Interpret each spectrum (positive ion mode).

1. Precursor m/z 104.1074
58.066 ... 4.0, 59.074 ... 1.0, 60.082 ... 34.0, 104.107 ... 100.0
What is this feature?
Best structure, with high confidence: Choline, C[N+](C)(C)CCO (C5H14NO, [M]+). Likely class: Organonitrogen compounds. (p = 0.93). Collision energy 27.5.
Peaks:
  58.066 = C3H8N+ dimethyliminium
  60.082 = C3H10N+ protonated trimethylamine
  104.107 = C5H14NO+ (precursor)
Chance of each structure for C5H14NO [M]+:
  Choline, C[N+](C)(C)CCO (93%)
  other (7%)

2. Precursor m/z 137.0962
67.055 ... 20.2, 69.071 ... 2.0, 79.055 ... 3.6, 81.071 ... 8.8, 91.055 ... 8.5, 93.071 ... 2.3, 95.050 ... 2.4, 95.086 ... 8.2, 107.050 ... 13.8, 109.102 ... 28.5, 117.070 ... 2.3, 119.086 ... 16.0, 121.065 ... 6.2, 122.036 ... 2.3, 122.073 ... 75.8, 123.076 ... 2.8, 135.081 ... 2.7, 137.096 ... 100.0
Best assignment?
Composition C9H13O+; not identified further. (p = 1.00). Collision energy 27.5.
Peaks:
  67.055 = C5H7+ (C4H6O lost)
  79.055 = C6H7+ (C3H6O lost)
  81.071 = C6H9+ (C3H4O lost)
  91.055 = C7H7+ (C2H6O lost)
  95.086 = C7H11+ (C2H2O lost)
  107.050 = C7H7O+ (C2H6 lost)
  109.102 = C8H13+ (CO lost)
  119.086 = C9H11+ (H2O lost)
  121.065 = C8H9O+ (CH4 lost)
  122.073 = C8H10O+•
  137.096 = C9H13O+ (precursor)

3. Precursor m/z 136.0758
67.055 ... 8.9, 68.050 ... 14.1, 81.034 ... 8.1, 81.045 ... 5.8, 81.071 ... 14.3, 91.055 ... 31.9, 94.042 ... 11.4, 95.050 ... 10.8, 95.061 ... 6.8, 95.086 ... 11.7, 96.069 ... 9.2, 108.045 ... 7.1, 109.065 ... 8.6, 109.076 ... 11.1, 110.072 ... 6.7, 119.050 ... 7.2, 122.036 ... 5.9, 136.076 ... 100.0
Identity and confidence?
Composition C8H10NO+; not identified further. (p = 0.98). Collision energy 27.5.
Peaks:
  67.055 = C5H7+ (C3H3NO lost)
  68.050 = C4H6N+ (C4H4O lost)
  81.034 = C5H5O+ (C3H5N lost)
  81.071 = C6H9+ (C2HNO lost)
  91.055 = C7H7+ (CH3NO lost)
  94.042 = C6H6O+•
  95.050 = C6H7O+ (C2H3N lost)
  108.045 = C6H6NO+ (C2H4 lost)
  109.065 = C7H9O+ (HCN lost)
  119.050 = C8H7O+ (NH3 lost)
  136.076 = C8H10NO+ (precursor)

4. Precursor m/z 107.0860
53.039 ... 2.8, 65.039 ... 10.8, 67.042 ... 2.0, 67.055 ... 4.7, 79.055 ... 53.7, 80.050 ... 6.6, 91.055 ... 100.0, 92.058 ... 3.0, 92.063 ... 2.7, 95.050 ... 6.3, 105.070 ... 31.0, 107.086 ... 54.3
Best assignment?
Composition C8H11+; not identified further. (p = 1.00). Collision energy 27.5.
Peaks:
  65.039 = C5H5+ (C3H6 lost)
  67.055 = C5H7+ (C3H4 lost)
  79.055 = C6H7+ (C2H4 lost)
  91.055 = C7H7+ (CH4 lost)
  107.086 = C8H11+ (precursor)
Chance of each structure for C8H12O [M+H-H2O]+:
  2,5-dimethylcyclohexa-2,4-dien-1-ol, CC1=CC=C(C)C(O)C1 (7%)
  1,5-dimethylcyclohexa-2,4-dien-1-ol, CC1=CC=CC(C)(O)C1 (6%)
  1,4-dimethylcyclohexa-2,4-dien-1-ol, CC1=CCC(C)(O)C=C1 (5%)
  other (82%)

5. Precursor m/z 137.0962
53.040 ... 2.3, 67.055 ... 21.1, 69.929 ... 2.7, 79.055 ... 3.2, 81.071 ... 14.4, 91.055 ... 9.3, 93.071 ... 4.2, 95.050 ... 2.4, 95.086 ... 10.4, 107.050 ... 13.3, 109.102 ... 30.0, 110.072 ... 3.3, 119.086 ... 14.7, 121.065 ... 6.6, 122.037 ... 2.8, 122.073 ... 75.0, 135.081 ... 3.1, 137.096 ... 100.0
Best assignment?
Composition C9H13O+; not identified further. (p = 1.00). Collision energy 27.5.
Peaks:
  67.055 = C5H7+ (C4H6O lost)
  79.055 = C6H7+ (C3H6O lost)
  81.071 = C6H9+ (C3H4O lost)
  91.055 = C7H7+ (C2H6O lost)
  93.071 = C7H9+ (C2H4O lost)
  95.086 = C7H11+ (C2H2O lost)
  107.050 = C7H7O+ (C2H6 lost)
  109.102 = C8H13+ (CO lost)
  119.086 = C9H11+ (H2O lost)
  121.065 = C8H9O+ (CH4 lost)
  122.073 = C8H10O+•
  137.096 = C9H13O+ (precursor)

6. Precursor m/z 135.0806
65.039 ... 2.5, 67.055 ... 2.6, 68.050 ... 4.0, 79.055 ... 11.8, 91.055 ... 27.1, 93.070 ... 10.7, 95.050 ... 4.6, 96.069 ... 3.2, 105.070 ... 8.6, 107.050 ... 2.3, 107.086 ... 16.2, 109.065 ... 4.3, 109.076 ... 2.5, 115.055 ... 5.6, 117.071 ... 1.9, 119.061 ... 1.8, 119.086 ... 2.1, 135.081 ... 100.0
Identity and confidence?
Composition C9H11O+; not identified further. (p = 1.00). Collision energy 27.5.
Peaks:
  65.039 = C5H5+ (C4H6O lost)
  67.055 = C5H7+ (C4H4O lost)
  79.055 = C6H7+ (C3H4O lost)
  91.055 = C7H7+ (C2H4O lost)
  93.070 = C7H9+ (C2H2O lost)
  95.050 = C6H7O+ (C3H4 lost)
  105.070 = C8H9+ (CH2O lost)
  107.050 = C7H7O+ (C2H4 lost)
  107.086 = C8H11+ (CO lost)
  109.065 = C7H9O+ (C2H2 lost)
  117.071 = C9H9+ (H2O lost)
  135.081 = C9H11O+ (precursor)

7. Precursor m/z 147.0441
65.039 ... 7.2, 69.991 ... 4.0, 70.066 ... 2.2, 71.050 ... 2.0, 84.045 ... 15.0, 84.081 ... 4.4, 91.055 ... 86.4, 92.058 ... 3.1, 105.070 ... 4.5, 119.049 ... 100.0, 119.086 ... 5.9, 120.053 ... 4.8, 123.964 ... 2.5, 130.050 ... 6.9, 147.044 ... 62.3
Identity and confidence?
Composition C9H7O2+; not identified further. (p = 1.00). Collision energy 27.5.
Peaks:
  65.039 = C5H5+ (C4H2O2 lost)
  91.055 = C7H7+ (C2O2 lost)
  119.049 = C8H7O+ (CO lost)
  147.044 = C9H7O2+ (precursor)

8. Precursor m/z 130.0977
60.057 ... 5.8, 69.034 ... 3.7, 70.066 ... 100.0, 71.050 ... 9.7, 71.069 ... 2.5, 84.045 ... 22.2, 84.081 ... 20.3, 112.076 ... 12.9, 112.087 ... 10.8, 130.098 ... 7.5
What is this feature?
C5H12N3O+; most likely C5H11N3O as [M+H]+. No structure assigned. (p = 0.91). Collision energy 27.5.
Peaks:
  70.066 = C4H8N+ (CH4N2O lost)
  71.050 = C4H7O+ (CH5N3 lost)
  84.045 = C4H6NO+ (CH6N2 lost)
  112.087 = C5H10N3+ (H2O lost)
  130.098 = C5H12N3O+ (precursor)
Chance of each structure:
  4-guanidinobutanal, N=C(N)NCCCC=O as [M+H]+ (24%)
  1-(diaminomethylidene)pyrrolidin-1-ium-2-ol, NC(N)=[N+]1CCCC1O as [M+H]+ (6%)
  other (70%)

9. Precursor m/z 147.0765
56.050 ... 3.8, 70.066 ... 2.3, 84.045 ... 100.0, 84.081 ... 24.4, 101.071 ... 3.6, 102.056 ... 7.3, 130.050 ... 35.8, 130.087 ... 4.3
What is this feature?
Putatively Glutamine (C5H10N2O3, [M+H]+): N=C(O)CCC(N)C(=O)O. (Organic acids and derivatives > Carboxylic acids and derivatives). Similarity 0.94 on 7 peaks. Collision energy 27.5.
Peaks:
  56.050 = C3H6N+ (C2H5NO3 lost)
  84.045 = C4H6NO+ (CH5NO2 lost)
  101.071 = C4H9N2O+ (CH2O2 lost)
  102.056 = C4H8NO2+ (CH3NO lost)
  130.050 = C5H8NO3+ (NH3 lost)

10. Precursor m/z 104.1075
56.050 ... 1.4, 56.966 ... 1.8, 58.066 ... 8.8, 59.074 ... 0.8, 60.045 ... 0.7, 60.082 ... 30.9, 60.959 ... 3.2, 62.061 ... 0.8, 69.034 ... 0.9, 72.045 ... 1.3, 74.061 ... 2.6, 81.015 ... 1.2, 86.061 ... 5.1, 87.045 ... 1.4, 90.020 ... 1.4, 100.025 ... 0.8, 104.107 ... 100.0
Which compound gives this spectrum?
Composition C5H14NO+; not identified further. Likely class: Organonitrogen compounds. (p = 0.98). Collision energy 27.5.
Peaks:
  56.050 = C3H6N+ (C2H8O lost)
  58.066 = C3H8N+ (C2H6O lost)
  60.082 = C3H10N+ (C2H4O lost)
  74.061 = C3H8NO+ (C2H6 lost)
  104.107 = C5H14NO+ (precursor)

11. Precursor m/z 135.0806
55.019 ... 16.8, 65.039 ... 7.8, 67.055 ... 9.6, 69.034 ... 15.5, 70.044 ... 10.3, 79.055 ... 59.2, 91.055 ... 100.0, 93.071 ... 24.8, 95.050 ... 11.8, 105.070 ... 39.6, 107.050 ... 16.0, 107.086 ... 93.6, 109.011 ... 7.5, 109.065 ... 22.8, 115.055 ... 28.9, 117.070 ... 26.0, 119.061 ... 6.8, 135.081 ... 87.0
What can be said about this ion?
Composition C9H11O+; not identified further. (p = 1.00). Collision energy 27.5.
Peaks:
  55.019 = C3H3O+ (C6H8 lost)
  65.039 = C5H5+ (C4H6O lost)
  67.055 = C5H7+ (C4H4O lost)
  69.034 = C4H5O+ (C5H6 lost)
  79.055 = C6H7+ (C3H4O lost)
  91.055 = C7H7+ (C2H4O lost)
  93.071 = C7H9+ (C2H2O lost)
  95.050 = C6H7O+ (C3H4 lost)
  105.070 = C8H9+ (CH2O lost)
  107.050 = C7H7O+ (C2H4 lost)
  107.086 = C8H11+ (CO lost)
  109.065 = C7H9O+ (C2H2 lost)
  117.070 = C9H9+ (H2O lost)
  135.081 = C9H11O+ (precursor)

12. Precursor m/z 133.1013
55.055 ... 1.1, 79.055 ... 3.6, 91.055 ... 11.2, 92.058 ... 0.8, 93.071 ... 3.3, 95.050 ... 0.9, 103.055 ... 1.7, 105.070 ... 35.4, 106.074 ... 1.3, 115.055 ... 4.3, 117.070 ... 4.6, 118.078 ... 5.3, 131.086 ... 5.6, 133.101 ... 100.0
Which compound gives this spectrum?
Composition C10H13+; not identified further. Likely class: Benzene and substituted derivatives. (p = 1.00). Collision energy 27.5.
Peaks:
  79.055 = C6H7+ (C4H6 lost)
  91.055 = C7H7+ (C3H6 lost)
  93.071 = C7H9+ (C3H4 lost)
  103.055 = C8H7+ (C2H6 lost)
  105.070 = C8H9+ (C2H4 lost)
  117.070 = C9H9+ (CH4 lost)
  118.078 = C9H10+•
  133.101 = C10H13+ (precursor)

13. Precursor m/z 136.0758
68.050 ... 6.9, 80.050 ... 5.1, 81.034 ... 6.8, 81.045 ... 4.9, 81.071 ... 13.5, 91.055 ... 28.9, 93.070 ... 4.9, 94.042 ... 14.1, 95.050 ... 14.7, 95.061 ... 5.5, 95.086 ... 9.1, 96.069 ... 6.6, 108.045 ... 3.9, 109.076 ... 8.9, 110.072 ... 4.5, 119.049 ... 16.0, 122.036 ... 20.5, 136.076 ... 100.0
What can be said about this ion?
Composition C8H10NO+; not identified further. (p = 1.00). Collision energy 27.5.
Peaks:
  68.050 = C4H6N+ (C4H4O lost)
  80.050 = C5H6N+ (C3H4O lost)
  81.034 = C5H5O+ (C3H5N lost)
  81.071 = C6H9+ (C2HNO lost)
  91.055 = C7H7+ (CH3NO lost)
  93.070 = C7H9+ (HNCO lost)
  94.042 = C6H6O+•
  95.050 = C6H7O+ (C2H3N lost)
  108.045 = C6H6NO+ (C2H4 lost)
  119.049 = C8H7O+ (NH3 lost)
  136.076 = C8H10NO+ (precursor)

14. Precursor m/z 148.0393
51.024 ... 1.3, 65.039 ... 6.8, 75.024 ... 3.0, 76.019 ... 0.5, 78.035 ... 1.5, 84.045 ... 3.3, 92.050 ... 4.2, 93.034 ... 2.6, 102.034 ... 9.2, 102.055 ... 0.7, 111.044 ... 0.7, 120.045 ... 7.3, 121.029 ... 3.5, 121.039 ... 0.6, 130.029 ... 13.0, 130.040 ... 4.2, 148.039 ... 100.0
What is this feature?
Composition C8H6NO2+; not identified further. (p = 1.00). Collision energy 27.5.
Peaks:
  51.024 = C4H3+ (C4H3NO2 lost)
  65.039 = C5H5+ (C3HNO2 lost)
  78.035 = C5H4N+ (C3H2O2 lost)
  92.050 = C6H6N+ (C2O2 lost)
  93.034 = C6H5O+ (C2HNO lost)
  102.034 = C7H4N+ (CH2O2 lost)
  120.045 = C7H6NO+ (CO lost)
  121.029 = C7H5O2+ (HCN lost)
  148.039 = C8H6NO2+ (precursor)

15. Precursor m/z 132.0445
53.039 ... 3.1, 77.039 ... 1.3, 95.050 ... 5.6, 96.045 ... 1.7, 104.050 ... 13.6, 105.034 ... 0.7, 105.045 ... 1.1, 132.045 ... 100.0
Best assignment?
Composition C8H6NO+; not identified further. (p = 1.00). Collision energy 27.5.
Peaks:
  77.039 = C6H5+ (C2HNO lost)
  104.050 = C7H6N+ (CO lost)
  105.034 = C7H5O+ (HCN lost)
  132.045 = C8H6NO+ (precursor)

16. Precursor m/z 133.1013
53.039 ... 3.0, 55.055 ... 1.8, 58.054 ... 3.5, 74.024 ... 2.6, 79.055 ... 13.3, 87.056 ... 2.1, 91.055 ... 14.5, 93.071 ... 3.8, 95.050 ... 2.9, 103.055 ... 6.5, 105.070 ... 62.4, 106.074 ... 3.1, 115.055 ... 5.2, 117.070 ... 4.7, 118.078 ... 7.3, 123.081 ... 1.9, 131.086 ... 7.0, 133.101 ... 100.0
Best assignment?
Composition C10H13+; not identified further. Likely class: Benzene and substituted derivatives. (p = 1.00). Collision energy 27.5.
Peaks:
  53.039 = C4H5+ (C6H8 lost)
  79.055 = C6H7+ (C4H6 lost)
  91.055 = C7H7+ (C3H6 lost)
  93.071 = C7H9+ (C3H4 lost)
  103.055 = C8H7+ (C2H6 lost)
  105.070 = C8H9+ (C2H4 lost)
  117.070 = C9H9+ (CH4 lost)
  118.078 = C9H10+•
  133.101 = C10H13+ (precursor)

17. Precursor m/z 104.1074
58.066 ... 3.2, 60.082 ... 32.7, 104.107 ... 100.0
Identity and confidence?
Best structure, with high confidence: Choline, C[N+](C)(C)CCO (C5H14NO, [M]+). Likely class: Organonitrogen compounds. (p = 0.93). Collision energy 27.5.
Peaks:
  58.066 = C3H8N+ dimethyliminium
  60.082 = C3H10N+ protonated trimethylamine
  104.107 = C5H14NO+ (precursor)
Chance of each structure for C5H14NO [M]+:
  Choline, C[N+](C)(C)CCO (93%)
  other (7%)

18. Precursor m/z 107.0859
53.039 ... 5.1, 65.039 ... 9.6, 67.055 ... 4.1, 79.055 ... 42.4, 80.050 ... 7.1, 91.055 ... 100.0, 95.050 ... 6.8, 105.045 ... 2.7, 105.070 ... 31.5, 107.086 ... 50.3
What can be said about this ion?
Composition C8H11+; not identified further. (p = 1.00). Collision energy 27.5.
Peaks:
  53.039 = C4H5+ (C4H6 lost)
  65.039 = C5H5+ (C3H6 lost)
  67.055 = C5H7+ (C3H4 lost)
  79.055 = C6H7+ (C2H4 lost)
  91.055 = C7H7+ (CH4 lost)
  107.086 = C8H11+ (precursor)
Chance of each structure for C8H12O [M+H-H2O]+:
  2,5-dimethylcyclohexa-2,4-dien-1-ol, CC1=CC=C(C)C(O)C1 (7%)
  1,5-dimethylcyclohexa-2,4-dien-1-ol, CC1=CC=CC(C)(O)C1 (6%)
  1,4-dimethylcyclohexa-2,4-dien-1-ol, CC1=CCC(C)(O)C=C1 (5%)
  other (82%)

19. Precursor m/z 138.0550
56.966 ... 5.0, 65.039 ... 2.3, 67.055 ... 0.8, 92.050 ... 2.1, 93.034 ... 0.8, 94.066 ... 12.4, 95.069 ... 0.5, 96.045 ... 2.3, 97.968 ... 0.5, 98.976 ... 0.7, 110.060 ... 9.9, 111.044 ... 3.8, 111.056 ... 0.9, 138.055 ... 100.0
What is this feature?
Composition C7H8NO2+; not identified further. Likely class: Pyridines and derivatives. (p = 1.00). Collision energy 27.5.
Peaks:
  65.039 = C5H5+ (C2H3NO2 lost)
  67.055 = C5H7+ (C2HNO2 lost)
  92.050 = C6H6N+ (CH2O2 lost)
  93.034 = C6H5O+ (CH3NO lost)
  94.066 = C6H8N+ (CO2 lost)
  96.045 = C5H6NO+ (C2H2O lost)
  110.060 = C6H8NO+ (CO lost)
  111.044 = C6H7O2+ (HCN lost)
  138.055 = C7H8NO2+ (precursor)

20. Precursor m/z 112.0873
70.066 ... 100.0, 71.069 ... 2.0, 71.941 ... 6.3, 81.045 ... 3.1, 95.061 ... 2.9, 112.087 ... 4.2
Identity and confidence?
Composition C5H10N3+; not identified further. (p = 1.00). Collision energy 27.5.
Peaks:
  70.066 = C4H8N+ (CH2N2 lost)
  112.087 = C5H10N3+ (precursor)
Chance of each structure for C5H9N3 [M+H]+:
  2,5-dihydropyrrole-1-carboximidamide, N=C(N)N1CC=CC1 (37%)
  pyrrolidin-2-ylcyanamide, N#CNC1CCCN1 (24%)
  other (39%)

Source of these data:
Source given for the study: Macadamia ternifolia
Mass spectrometer: Q Exactive
Dataset: Reference metabolome of Macadamia ternifolia, several tissues, redundant spectra removed
